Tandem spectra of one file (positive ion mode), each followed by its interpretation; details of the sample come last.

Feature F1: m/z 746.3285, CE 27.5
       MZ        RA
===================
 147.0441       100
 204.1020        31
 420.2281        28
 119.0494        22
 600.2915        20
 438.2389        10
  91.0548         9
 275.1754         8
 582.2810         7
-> Ion C40H48N3O11+, likely [M+H]+ of C40H47N3O11; structure open.
Peak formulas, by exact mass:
  600.2915: C31H42N3O9+
  582.2810: C31H40N3O8+
  438.2389: C25H32N3O4+
  420.2281: C25H30N3O3+
  275.1754: C16H23N2O2+
  204.1020: C12H14NO2+
  147.0441: C9H7O2+
  119.0494: C8H7O+
  91.0548: C7H7+

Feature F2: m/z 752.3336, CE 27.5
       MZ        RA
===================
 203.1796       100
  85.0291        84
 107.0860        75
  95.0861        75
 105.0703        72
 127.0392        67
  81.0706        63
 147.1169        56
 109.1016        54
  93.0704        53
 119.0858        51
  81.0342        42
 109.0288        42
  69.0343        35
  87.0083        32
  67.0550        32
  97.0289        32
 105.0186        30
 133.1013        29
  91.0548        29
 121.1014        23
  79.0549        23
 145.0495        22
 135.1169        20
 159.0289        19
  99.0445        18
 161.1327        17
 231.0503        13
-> Ion C33H54NO18+, likely [M+NH4]+ of C33H50O18; structure open.
Peak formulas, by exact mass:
  231.0503: C9H11O7+
  203.1796: C15H23+
  161.1327: C12H17+
  159.0289: C6H7O5+
  147.1169: C11H15+
  145.0495: C6H9O4+
  135.1169: C10H15+
  133.1013: C10H13+
  127.0392: C6H7O3+
  121.1014: C9H13+
  119.0858: C9H11+
  109.1016: C8H13+
  109.0288: C6H5O2+
  107.0860: C8H11+
  105.0703: C8H9+
  105.0186: C3H5O4+
  99.0445: C5H7O2+
  97.0289: C5H5O2+
  95.0861: C7H11+
  93.0704: C7H9+
  91.0548: C7H7+
  87.0083: C3H3O3+
  85.0291: C4H5O2+
  81.0706: C6H9+
  81.0342: C5H5O+
  79.0549: C6H7+
  69.0343: C4H5O+
  67.0550: C5H7+

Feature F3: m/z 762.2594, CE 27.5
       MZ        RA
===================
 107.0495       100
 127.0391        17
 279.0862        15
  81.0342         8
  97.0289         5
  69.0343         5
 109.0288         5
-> Ion C36H44NO17+, likely [M+NH4]+ of C36H40O17; structure open. Likely class: Organooxygen compounds.
Peak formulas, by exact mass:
  279.0862: C14H15O6+
  127.0391: C6H7O3+
  109.0288: C6H5O2+
  107.0495: C7H7O+
  97.0289: C5H5O2+
  81.0342: C5H5O+
  69.0343: C4H5O+

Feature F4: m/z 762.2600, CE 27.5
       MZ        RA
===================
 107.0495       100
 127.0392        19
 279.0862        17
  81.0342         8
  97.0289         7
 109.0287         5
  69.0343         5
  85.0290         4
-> Ion C36H44NO17+, likely [M+NH4]+ of C36H40O17; structure open. Likely class: Organooxygen compounds.
Peak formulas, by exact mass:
  279.0862: C14H15O6+
  127.0392: C6H7O3+
  109.0287: C6H5O2+
  107.0495: C7H7O+
  97.0289: C5H5O2+
  85.0290: C4H5O2+
  81.0342: C5H5O+
  69.0343: C4H5O+

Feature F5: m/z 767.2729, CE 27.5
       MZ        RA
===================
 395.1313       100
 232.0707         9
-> Ion formula C34H48NaO18+; adduct and structure open.
Peak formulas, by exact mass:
  395.1313: C17H24NaO9+

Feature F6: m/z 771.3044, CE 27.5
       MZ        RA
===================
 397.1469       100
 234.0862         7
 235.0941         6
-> Ion formula C34H52NaO18+; adduct and structure open.
Peak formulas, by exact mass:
  397.1469: C17H26NaO9+
  235.0941: C11H16NaO4+

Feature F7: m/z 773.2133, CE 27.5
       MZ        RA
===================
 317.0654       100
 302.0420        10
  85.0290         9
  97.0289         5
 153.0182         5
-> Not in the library, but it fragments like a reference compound (O=c1c(OC2OC(CO)C(O)C(OC3OC(CO)C(O)C(O)C3OC3OCC(O)C(O)C3O)C2O)c(-c2ccc(O)c(O)c2)oc2cc(O)cc(O)c12) offset by +14.0157 = +CH2. (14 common, 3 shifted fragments) Likely C33H40O21, observed as [M+H]+. Probably one more CH2 (methylated form or homolog); the site is not known. The scaffold is a hypothesis.
Peak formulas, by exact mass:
  317.0654: C16H13O7+
  302.0420: C15H10O7+•
  153.0182: C7H5O4+
  97.0289: C5H5O2+
  85.0290: C4H5O2+

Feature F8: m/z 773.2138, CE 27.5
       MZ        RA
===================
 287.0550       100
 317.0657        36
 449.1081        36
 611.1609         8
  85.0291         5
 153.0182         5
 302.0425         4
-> Ion formula C33H41O21+; adduct and structure open. Likely class: Flavonoids.
Peak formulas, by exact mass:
  611.1609: C27H31O16+
  449.1081: C21H21O11+
  317.0657: C16H13O7+
  287.0550: C15H11O6+
  153.0182: C7H5O4+
  85.0291: C4H5O2+

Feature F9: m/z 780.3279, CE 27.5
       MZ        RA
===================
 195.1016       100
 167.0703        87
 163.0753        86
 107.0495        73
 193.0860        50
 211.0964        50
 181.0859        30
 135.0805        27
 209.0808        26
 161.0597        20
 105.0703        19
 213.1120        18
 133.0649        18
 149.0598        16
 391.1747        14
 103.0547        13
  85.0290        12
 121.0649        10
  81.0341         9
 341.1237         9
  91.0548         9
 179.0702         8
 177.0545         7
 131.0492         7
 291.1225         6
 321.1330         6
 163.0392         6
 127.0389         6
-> Ion C34H54NO19+, likely [M+NH4]+ of C34H50O19; structure open.
Peak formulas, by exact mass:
  341.1237: C16H21O8+
  291.1225: C16H19O5+
  213.1120: C11H17O4+
  211.0964: C11H15O4+
  209.0808: C11H13O4+
  195.1016: C11H15O3+
  193.0860: C11H13O3+
  181.0859: C10H13O3+
  179.0702: C10H11O3+
  177.0545: C10H9O3+
  167.0703: C9H11O3+
  163.0753: C10H11O2+
  163.0392: C9H7O3+
  161.0597: C10H9O2+
  149.0598: C9H9O2+
  135.0805: C9H11O+
  133.0649: C9H9O+
  131.0492: C9H7O+
  127.0389: C6H7O3+
  121.0649: C8H9O+
  107.0495: C7H7O+
  105.0703: C8H9+
  103.0547: C8H7+
  91.0548: C7H7+
  85.0290: C4H5O2+
  81.0341: C5H5O+

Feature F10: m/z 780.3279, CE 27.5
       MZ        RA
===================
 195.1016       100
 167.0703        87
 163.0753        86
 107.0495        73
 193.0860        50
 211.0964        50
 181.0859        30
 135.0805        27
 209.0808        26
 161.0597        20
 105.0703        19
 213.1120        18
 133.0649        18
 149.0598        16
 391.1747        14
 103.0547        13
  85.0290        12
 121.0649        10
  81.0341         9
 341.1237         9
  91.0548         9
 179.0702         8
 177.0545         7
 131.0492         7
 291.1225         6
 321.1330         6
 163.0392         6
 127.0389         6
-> Ion C34H54NO19+, likely [M+NH4]+ of C34H50O19; structure open.
Peak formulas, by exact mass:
  341.1237: C16H21O8+
  291.1225: C16H19O5+
  213.1120: C11H17O4+
  211.0964: C11H15O4+
  209.0808: C11H13O4+
  195.1016: C11H15O3+
  193.0860: C11H13O3+
  181.0859: C10H13O3+
  179.0702: C10H11O3+
  177.0545: C10H9O3+
  167.0703: C9H11O3+
  163.0753: C10H11O2+
  163.0392: C9H7O3+
  161.0597: C10H9O2+
  149.0598: C9H9O2+
  135.0805: C9H11O+
  133.0649: C9H9O+
  131.0492: C9H7O+
  127.0389: C6H7O3+
  121.0649: C8H9O+
  107.0495: C7H7O+
  105.0703: C8H9+
  103.0547: C8H7+
  91.0548: C7H7+
  85.0290: C4H5O2+
  81.0341: C5H5O+

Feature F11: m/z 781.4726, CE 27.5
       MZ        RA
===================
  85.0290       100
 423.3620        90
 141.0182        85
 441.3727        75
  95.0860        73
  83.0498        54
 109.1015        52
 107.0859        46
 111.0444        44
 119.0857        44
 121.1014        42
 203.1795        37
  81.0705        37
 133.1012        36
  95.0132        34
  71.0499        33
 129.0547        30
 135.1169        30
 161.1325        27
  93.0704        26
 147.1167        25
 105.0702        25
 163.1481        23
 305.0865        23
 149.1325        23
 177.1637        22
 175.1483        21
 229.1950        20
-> Ion C42H69O13+, likely [M+H]+ of C42H68O13; structure open.
Peak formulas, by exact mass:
  441.3727: C30H49O2+
  423.3620: C30H47O+
  305.0865: C12H17O9+
  229.1950: C17H25+
  203.1795: C15H23+
  177.1637: C13H21+
  175.1483: C13H19+
  163.1481: C12H19+
  161.1325: C12H17+
  149.1325: C11H17+
  147.1167: C11H15+
  141.0182: C6H5O4+
  135.1169: C10H15+
  133.1012: C10H13+
  129.0547: C6H9O3+
  121.1014: C9H13+
  119.0857: C9H11+
  111.0444: C6H7O2+
  109.1015: C8H13+
  107.0859: C8H11+
  105.0702: C8H9+
  95.0860: C7H11+
  95.0132: C5H3O2+
  93.0704: C7H9+
  85.0290: C4H5O2+
  83.0498: C5H7O+
  81.0705: C6H9+
  71.0499: C4H7O+

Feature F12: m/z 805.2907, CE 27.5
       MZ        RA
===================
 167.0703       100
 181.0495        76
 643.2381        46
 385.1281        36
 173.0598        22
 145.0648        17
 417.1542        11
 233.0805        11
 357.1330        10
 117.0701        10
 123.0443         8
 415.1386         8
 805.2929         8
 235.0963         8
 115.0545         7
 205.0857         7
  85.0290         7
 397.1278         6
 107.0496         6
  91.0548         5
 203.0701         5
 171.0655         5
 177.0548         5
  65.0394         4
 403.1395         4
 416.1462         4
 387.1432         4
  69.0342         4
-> Ion formula C39H49O18+; adduct and structure open.
Peak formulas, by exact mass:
  805.2929: precursor
  643.2381: C33H39O13+
  417.1542: C22H25O8+
  415.1386: C22H23O8+
  403.1395: C21H23O8+
  385.1281: C21H21O7+
  235.0963: C13H15O4+
  233.0805: C13H13O4+
  205.0857: C12H13O3+
  203.0701: C12H11O3+
  181.0495: C9H9O4+
  177.0548: C10H9O3+
  173.0598: C11H9O2+
  171.0655: C8H11O4+
  167.0703: C9H11O3+
  145.0648: C10H9O+
  123.0443: C7H7O2+
  117.0701: C9H9+
  115.0545: C9H7+
  107.0496: C7H7O+
  91.0548: C7H7+
  85.0290: C4H5O2+
  69.0342: C4H5O+
  65.0394: C5H5+

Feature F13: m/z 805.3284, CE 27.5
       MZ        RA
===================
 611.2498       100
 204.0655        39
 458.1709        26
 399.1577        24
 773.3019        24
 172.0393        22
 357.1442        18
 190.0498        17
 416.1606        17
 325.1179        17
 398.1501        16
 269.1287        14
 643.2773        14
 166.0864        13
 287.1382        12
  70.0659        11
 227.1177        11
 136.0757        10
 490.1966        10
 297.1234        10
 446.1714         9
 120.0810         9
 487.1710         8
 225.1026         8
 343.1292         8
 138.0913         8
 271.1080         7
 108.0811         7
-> Level 3: C41H48N4O13 | [M+H]+ | Ep-PxB-5 or isomer | C=CC1=C(C)C(=Cc2[nH]c(C3c4[nH]c(Cc5[nH]c(C=O)c(C)c5CCOC5OC(CO)C(O)C(O)C5O)c(C)c4C(=O)C3C(=O)OC)c(CCC(=O)O)c2C)NC1=O.
Peak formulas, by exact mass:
  643.2773: C35H39N4O8+
  490.1966: C24H30N2O9+•
  487.1710: C24H27N2O9+
  458.1709: C26H24N3O5+
  446.1714: C25H24N3O5+
  416.1606: C24H22N3O4+
  399.1577: C24H21N3O3+•
  398.1501: C24H20N3O3+
  297.1234: C17H17N2O3+
  271.1080: C15H15N2O3+
  269.1287: C16H17N2O2+
  227.1177: C14H15N2O+
  204.0655: C11H10NO3+
  190.0498: C10H8NO3+
  166.0864: C9H12NO2+
  138.0913: C8H12NO+
  136.0757: C8H10NO+

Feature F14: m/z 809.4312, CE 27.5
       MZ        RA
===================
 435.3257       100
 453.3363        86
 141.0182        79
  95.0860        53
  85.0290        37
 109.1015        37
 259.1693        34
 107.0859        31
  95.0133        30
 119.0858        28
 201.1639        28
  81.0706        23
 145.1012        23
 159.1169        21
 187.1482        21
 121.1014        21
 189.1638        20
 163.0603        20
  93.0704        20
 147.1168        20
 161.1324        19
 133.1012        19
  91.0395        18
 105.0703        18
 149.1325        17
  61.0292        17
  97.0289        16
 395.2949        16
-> Ion C42H65O15+, likely [M+H]+ of C42H64O15; structure open.
Possible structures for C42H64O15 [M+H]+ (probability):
  CC12CC(OC1=O)C1(C)CCC3(C)C(=CCC4C5(C)CCC(OC6OC(C(=O)O)C(O)C(O)C6OC6OC(CO)C(O)C(O)C6O)C(C)(CO)C5CCC43C)C1C2: 0.23
  none of these: 0.77
Peak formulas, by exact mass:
  453.3363: C30H45O3+
  435.3257: C30H43O2+
  395.2949: C27H39O2+
  259.1693: C17H23O2+
  201.1639: C15H21+
  189.1638: C14H21+
  187.1482: C14H19+
  163.0603: C6H11O5+
  161.1324: C12H17+
  159.1169: C12H15+
  149.1325: C11H17+
  147.1168: C11H15+
  145.1012: C11H13+
  141.0182: C6H5O4+
  133.1012: C10H13+
  121.1014: C9H13+
  119.0858: C9H11+
  109.1015: C8H13+
  107.0859: C8H11+
  105.0703: C8H9+
  97.0289: C5H5O2+
  95.0860: C7H11+
  95.0133: C5H3O2+
  93.0704: C7H9+
  91.0395: C3H7O3+
  85.0290: C4H5O2+
  81.0706: C6H9+
  61.0292: C2H5O2+

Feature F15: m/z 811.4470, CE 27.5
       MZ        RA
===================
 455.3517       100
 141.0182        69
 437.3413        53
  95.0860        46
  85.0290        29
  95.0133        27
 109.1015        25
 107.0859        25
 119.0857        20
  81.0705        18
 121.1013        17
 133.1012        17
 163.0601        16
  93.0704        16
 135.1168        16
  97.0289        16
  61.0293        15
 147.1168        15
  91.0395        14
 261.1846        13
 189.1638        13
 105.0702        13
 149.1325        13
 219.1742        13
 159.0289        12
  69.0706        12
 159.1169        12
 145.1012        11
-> Spinasaponin B, CC1(C)CCC2(C(=O)O)CCC3(C)C(=CCC4C5(C)CCC(OC6OC(C(=O)O)C(O)C(OC7OC(CO)C(O)C(O)C7O)C6O)C(C)(CO)C5CCC43C)C2C1 or a close isomer (C42H66O15, [M+H]+).
Peak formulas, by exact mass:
  455.3517: C30H47O3+
  437.3413: C30H45O2+
  261.1846: C17H25O2+
  219.1742: C15H23O+
  189.1638: C14H21+
  163.0601: C6H11O5+
  159.1169: C12H15+
  159.0289: C6H7O5+
  149.1325: C11H17+
  147.1168: C11H15+
  145.1012: C11H13+
  141.0182: C6H5O4+
  135.1168: C10H15+
  133.1012: C10H13+
  121.1013: C9H13+
  119.0857: C9H11+
  109.1015: C8H13+
  107.0859: C8H11+
  105.0702: C8H9+
  97.0289: C5H5O2+
  95.0860: C7H11+
  95.0133: C5H3O2+
  93.0704: C7H9+
  91.0395: C3H7O3+
  85.0290: C4H5O2+
  81.0705: C6H9+
  69.0706: C5H9+
  61.0293: C2H5O2+

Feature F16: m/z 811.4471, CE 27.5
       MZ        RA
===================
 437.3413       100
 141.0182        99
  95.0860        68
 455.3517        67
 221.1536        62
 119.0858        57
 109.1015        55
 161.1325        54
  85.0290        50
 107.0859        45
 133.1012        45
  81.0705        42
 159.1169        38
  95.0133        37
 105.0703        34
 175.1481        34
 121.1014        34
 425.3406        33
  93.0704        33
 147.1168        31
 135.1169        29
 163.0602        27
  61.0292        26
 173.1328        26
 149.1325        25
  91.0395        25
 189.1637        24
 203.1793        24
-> Spinasaponin B, CC1(C)CCC2(C(=O)O)CCC3(C)C(=CCC4C5(C)CCC(OC6OC(C(=O)O)C(O)C(OC7OC(CO)C(O)C(O)C7O)C6O)C(C)(CO)C5CCC43C)C2C1 or a close isomer (C42H66O15, [M+H]+). Likely class: Prenol lipids.
Peak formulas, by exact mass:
  455.3517: C30H47O3+
  437.3413: C30H45O2+
  221.1536: C14H21O2+
  203.1793: C15H23+
  189.1637: C14H21+
  175.1481: C13H19+
  173.1328: C13H17+
  163.0602: C6H11O5+
  161.1325: C12H17+
  159.1169: C12H15+
  149.1325: C11H17+
  147.1168: C11H15+
  141.0182: C6H5O4+
  135.1169: C10H15+
  133.1012: C10H13+
  121.1014: C9H13+
  119.0858: C9H11+
  109.1015: C8H13+
  107.0859: C8H11+
  105.0703: C8H9+
  95.0860: C7H11+
  95.0133: C5H3O2+
  93.0704: C7H9+
  91.0395: C3H7O3+
  85.0290: C4H5O2+
  81.0705: C6H9+
  61.0292: C2H5O2+

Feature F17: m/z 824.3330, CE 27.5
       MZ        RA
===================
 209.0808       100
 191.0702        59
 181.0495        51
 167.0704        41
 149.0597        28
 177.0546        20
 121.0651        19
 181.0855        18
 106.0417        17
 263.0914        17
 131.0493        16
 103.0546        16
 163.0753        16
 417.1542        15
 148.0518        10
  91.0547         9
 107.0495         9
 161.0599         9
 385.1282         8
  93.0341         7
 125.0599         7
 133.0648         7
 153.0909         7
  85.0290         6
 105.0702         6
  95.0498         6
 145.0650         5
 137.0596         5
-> Ion C39H54NO18+, likely [M+NH4]+ of C39H50O18; structure open. Likely class: Lignan glycosides.
Peak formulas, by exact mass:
  417.1542: C22H25O8+
  385.1282: C21H21O7+
  263.0914: C14H15O5+
  209.0808: C11H13O4+
  191.0702: C11H11O3+
  181.0855: C10H13O3+
  181.0495: C9H9O4+
  177.0546: C10H9O3+
  167.0704: C9H11O3+
  163.0753: C10H11O2+
  161.0599: C10H9O2+
  153.0909: C9H13O2+
  149.0597: C9H9O2+
  148.0518: C9H8O2+•
  145.0650: C10H9O+
  137.0596: C8H9O2+
  133.0648: C9H9O+
  131.0493: C9H7O+
  125.0599: C7H9O2+
  121.0651: C8H9O+
  107.0495: C7H7O+
  106.0417: C7H6O+•
  105.0702: C8H9+
  103.0546: C8H7+
  95.0498: C6H7O+
  93.0341: C6H5O+
  91.0547: C7H7+
  85.0290: C4H5O2+

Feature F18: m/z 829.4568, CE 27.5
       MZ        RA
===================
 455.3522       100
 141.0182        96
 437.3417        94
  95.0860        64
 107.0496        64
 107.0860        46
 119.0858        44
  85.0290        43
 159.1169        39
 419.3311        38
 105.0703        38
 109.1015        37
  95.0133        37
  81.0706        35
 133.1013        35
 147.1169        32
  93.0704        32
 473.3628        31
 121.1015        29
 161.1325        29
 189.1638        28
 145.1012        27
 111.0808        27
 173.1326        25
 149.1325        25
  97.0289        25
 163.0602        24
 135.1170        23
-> Ion C42H69O16+, likely [M+H]+ of C42H68O16; structure open.
Peak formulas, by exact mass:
  473.3628: C30H49O4+
  455.3522: C30H47O3+
  437.3417: C30H45O2+
  419.3311: C30H43O+
  189.1638: C14H21+
  173.1326: C13H17+
  163.0602: C6H11O5+
  161.1325: C12H17+
  159.1169: C12H15+
  149.1325: C11H17+
  147.1169: C11H15+
  145.1012: C11H13+
  141.0182: C6H5O4+
  135.1170: C10H15+
  133.1013: C10H13+
  121.1015: C9H13+
  119.0858: C9H11+
  111.0808: C7H11O+
  109.1015: C8H13+
  107.0860: C8H11+
  107.0496: C7H7O+
  105.0703: C8H9+
  97.0289: C5H5O2+
  95.0860: C7H11+
  95.0133: C5H3O2+
  93.0704: C7H9+
  85.0290: C4H5O2+
  81.0706: C6H9+

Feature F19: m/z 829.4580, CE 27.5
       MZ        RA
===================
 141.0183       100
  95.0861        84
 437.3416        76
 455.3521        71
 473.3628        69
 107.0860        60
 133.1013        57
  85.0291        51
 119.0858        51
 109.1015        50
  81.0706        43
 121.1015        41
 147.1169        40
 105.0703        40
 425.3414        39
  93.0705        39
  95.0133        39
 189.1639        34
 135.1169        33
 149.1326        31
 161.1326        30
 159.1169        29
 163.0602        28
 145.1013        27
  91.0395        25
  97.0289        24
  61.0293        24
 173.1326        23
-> Ion C42H69O16+, likely [M+H]+ of C42H68O16; structure open.
Peak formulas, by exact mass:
  473.3628: C30H49O4+
  455.3521: C30H47O3+
  437.3416: C30H45O2+
  425.3414: C29H45O2+
  189.1639: C14H21+
  173.1326: C13H17+
  163.0602: C6H11O5+
  161.1326: C12H17+
  159.1169: C12H15+
  149.1326: C11H17+
  147.1169: C11H15+
  145.1013: C11H13+
  141.0183: C6H5O4+
  135.1169: C10H15+
  133.1013: C10H13+
  121.1015: C9H13+
  119.0858: C9H11+
  109.1015: C8H13+
  107.0860: C8H11+
  105.0703: C8H9+
  97.0289: C5H5O2+
  95.0861: C7H11+
  95.0133: C5H3O2+
  93.0705: C7H9+
  91.0395: C3H7O3+
  85.0291: C4H5O2+
  81.0706: C6H9+
  61.0293: C2H5O2+

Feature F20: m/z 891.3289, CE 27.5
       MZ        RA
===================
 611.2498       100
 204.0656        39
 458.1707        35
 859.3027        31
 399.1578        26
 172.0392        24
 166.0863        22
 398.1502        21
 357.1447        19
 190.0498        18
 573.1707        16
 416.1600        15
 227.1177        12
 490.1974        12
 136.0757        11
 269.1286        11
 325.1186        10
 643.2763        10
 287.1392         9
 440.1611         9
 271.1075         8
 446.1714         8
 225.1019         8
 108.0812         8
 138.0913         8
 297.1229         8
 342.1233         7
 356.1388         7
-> C44H50N4O16, [M+H]+: Ep-PxB-4 or an isomer (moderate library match). O(CC1OC(OCCc2c(Cc3[nH]c4c(c3C)C(=O)C(C(=O)OC)C4c3[nH]c(C=C4NC(=O)C(C=C)=C4C)c(C)c3CCC(=O)O)[nH]c(C=O)c2C)C(O)C(O)C1O)C(=O)CC(=O)O.
Peak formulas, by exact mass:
  859.3027: C43H47N4O15+
  573.1707: C24H31NO15+•
  490.1974: C27H28N3O6+
  458.1707: C26H24N3O5+
  446.1714: C25H24N3O5+
  399.1578: C24H21N3O3+•
  398.1502: C24H20N3O3+
  357.1447: C19H21N2O5+
  325.1186: C18H17N2O4+
  287.1392: C16H19N2O3+
  271.1075: C15H15N2O3+
  269.1286: C16H17N2O2+
  227.1177: C14H15N2O+
  204.0656: C11H10NO3+
  190.0498: C10H8NO3+
  172.0392: C10H6NO2+
  166.0863: C9H12NO2+
  138.0913: C8H12NO+
  136.0757: C8H10NO+

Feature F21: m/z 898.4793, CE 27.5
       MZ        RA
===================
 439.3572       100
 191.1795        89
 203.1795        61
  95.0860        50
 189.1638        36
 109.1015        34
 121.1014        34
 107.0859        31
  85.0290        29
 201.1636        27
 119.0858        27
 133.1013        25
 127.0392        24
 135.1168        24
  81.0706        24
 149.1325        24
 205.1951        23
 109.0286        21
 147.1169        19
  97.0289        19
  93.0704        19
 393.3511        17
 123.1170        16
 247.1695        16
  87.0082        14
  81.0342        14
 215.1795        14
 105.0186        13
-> Ion C45H72NO17+, likely [M+NH4]+ of C45H68O17; structure open.
Peak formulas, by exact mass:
  439.3572: C30H47O2+
  247.1695: C16H23O2+
  215.1795: C16H23+
  205.1951: C15H25+
  203.1795: C15H23+
  201.1636: C15H21+
  191.1795: C14H23+
  189.1638: C14H21+
  149.1325: C11H17+
  147.1169: C11H15+
  135.1168: C10H15+
  133.1013: C10H13+
  127.0392: C6H7O3+
  123.1170: C9H15+
  121.1014: C9H13+
  119.0858: C9H11+
  109.1015: C8H13+
  109.0286: C6H5O2+
  107.0859: C8H11+
  105.0186: C3H5O4+
  97.0289: C5H5O2+
  95.0860: C7H11+
  93.0704: C7H9+
  87.0082: C3H3O3+
  85.0290: C4H5O2+
  81.0706: C6H9+
  81.0342: C5H5O+

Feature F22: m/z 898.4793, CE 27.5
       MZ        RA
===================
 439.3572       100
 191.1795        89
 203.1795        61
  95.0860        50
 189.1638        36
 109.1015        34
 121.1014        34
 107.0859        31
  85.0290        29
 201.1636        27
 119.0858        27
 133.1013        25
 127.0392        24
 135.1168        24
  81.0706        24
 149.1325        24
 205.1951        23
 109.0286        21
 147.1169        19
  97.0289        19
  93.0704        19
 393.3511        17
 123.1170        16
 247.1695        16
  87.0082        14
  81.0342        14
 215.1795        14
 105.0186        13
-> Ion C45H72NO17+, likely [M+NH4]+ of C45H68O17; structure open. Likely class: Prenol lipids.
Peak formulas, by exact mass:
  439.3572: C30H47O2+
  247.1695: C16H23O2+
  215.1795: C16H23+
  205.1951: C15H25+
  203.1795: C15H23+
  201.1636: C15H21+
  191.1795: C14H23+
  189.1638: C14H21+
  149.1325: C11H17+
  147.1169: C11H15+
  135.1168: C10H15+
  133.1013: C10H13+
  127.0392: C6H7O3+
  123.1170: C9H15+
  121.1014: C9H13+
  119.0858: C9H11+
  109.1015: C8H13+
  109.0286: C6H5O2+
  107.0859: C8H11+
  105.0186: C3H5O4+
  97.0289: C5H5O2+
  95.0860: C7H11+
  93.0704: C7H9+
  87.0082: C3H3O3+
  85.0290: C4H5O2+
  81.0706: C6H9+
  81.0342: C5H5O+

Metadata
Source given for the study: Taraxacum mongolicum
Instrument: Q Exactive
Title: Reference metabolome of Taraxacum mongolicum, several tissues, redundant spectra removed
